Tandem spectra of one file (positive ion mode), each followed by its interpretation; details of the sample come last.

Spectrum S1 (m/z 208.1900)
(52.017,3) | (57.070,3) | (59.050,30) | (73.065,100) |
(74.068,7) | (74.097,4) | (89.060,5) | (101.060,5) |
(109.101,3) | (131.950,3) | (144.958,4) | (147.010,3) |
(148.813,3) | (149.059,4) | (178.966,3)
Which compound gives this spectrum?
C10H26NO3+; most likely C10H22O3 as [M+NH4]+. No structure assigned. Likely class: Organooxygen compounds. Confidence 0.90. Eluted at 5.8 min.
Peaks:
  101.060: C5H9O2+
  89.060: C4H9O2+
  73.065: C4H9O+
  59.050: C3H7O+

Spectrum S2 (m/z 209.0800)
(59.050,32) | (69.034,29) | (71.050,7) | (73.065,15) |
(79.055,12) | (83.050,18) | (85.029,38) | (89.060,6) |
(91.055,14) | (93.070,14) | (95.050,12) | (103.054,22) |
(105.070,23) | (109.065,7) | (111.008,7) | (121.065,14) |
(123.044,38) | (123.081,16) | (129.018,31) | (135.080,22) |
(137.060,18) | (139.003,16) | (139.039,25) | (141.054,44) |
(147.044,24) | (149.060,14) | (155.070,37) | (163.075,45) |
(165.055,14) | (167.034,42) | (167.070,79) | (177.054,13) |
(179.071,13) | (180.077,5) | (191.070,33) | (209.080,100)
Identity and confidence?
Composition C11H13O4+; not identified further. Confidence 1.00. Eluted at 7.1 min.
Peaks:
  209.080: C11H13O4+ (precursor)
  191.070: C11H11O3+
  179.071: C10H11O3+
  177.054: C10H9O3+
  167.070: C9H11O3+
  167.034: C8H7O4+
  165.055: C9H9O3+
  163.075: C10H11O2+
  155.070: C8H11O3+
  149.060: C9H9O2+
  147.044: C9H7O2+
  141.054: C7H9O3+
  139.039: C7H7O3+
  137.060: C8H9O2+
  135.080: C9H11O+
  129.018: C5H5O4+
  123.081: C8H11O+
  123.044: C7H7O2+
  121.065: C8H9O+
  111.008: C5H3O3+
  109.065: C7H9O+
  105.070: C8H9+
  103.054: C8H7+
  95.050: C6H7O+
  93.070: C7H9+
  91.055: C7H7+
  89.060: C4H9O2+
  85.029: C4H5O2+
  83.050: C5H7O+
  79.055: C6H7+
  73.065: C4H9O+
  71.050: C4H7O+
  69.034: C4H5O+
  59.050: C3H7O+

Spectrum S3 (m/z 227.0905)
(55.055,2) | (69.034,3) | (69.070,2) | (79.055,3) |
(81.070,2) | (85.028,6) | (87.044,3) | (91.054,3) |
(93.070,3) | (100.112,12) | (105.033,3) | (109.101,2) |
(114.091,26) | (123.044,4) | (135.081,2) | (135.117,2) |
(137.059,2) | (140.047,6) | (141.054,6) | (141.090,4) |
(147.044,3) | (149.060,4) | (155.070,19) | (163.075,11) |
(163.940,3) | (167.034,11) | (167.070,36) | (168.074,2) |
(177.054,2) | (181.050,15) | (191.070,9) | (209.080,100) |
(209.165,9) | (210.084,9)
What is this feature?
C11H15O5+; most likely C11H14O5 as [M+H]+. No structure assigned. Confidence 0.99. Eluted at 7.1 min.
Peaks:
  209.080: C11H13O4+
  191.070: C11H11O3+
  181.050: C9H9O4+
  167.070: C9H11O3+
  167.034: C8H7O4+
  163.075: C10H11O2+
  155.070: C8H11O3+
  141.054: C7H9O3+
  85.028: C4H5O2+

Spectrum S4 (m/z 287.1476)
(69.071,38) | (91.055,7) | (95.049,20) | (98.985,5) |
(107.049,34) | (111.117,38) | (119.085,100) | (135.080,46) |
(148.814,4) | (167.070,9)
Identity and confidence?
Tentative composition C14H23O6+. Confidence 0.51. Eluted at 7.0 min.
Peaks:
  167.070: C9H11O3+
  135.080: C9H11O+
  119.085: C9H11+
  111.117: C8H15+
  107.049: C7H7O+
  95.049: C6H7O+
  91.055: C7H7+
  69.071: C5H9+

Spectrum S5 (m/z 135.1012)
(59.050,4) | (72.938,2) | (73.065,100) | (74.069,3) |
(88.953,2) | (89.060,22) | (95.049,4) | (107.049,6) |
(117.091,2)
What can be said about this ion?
Composition C6H15O3+; not identified further. Likely class: Organooxygen compounds. Confidence 1.00. Eluted at 4.0 min.
Peaks:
  89.060: C4H9O2+
  73.065: C4H9O+

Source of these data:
Organisms in the study include: Bacteria, Fungi
Instrument: Q Exactive Plus
Setting: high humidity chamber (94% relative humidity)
Material: building material coupon swab
Project: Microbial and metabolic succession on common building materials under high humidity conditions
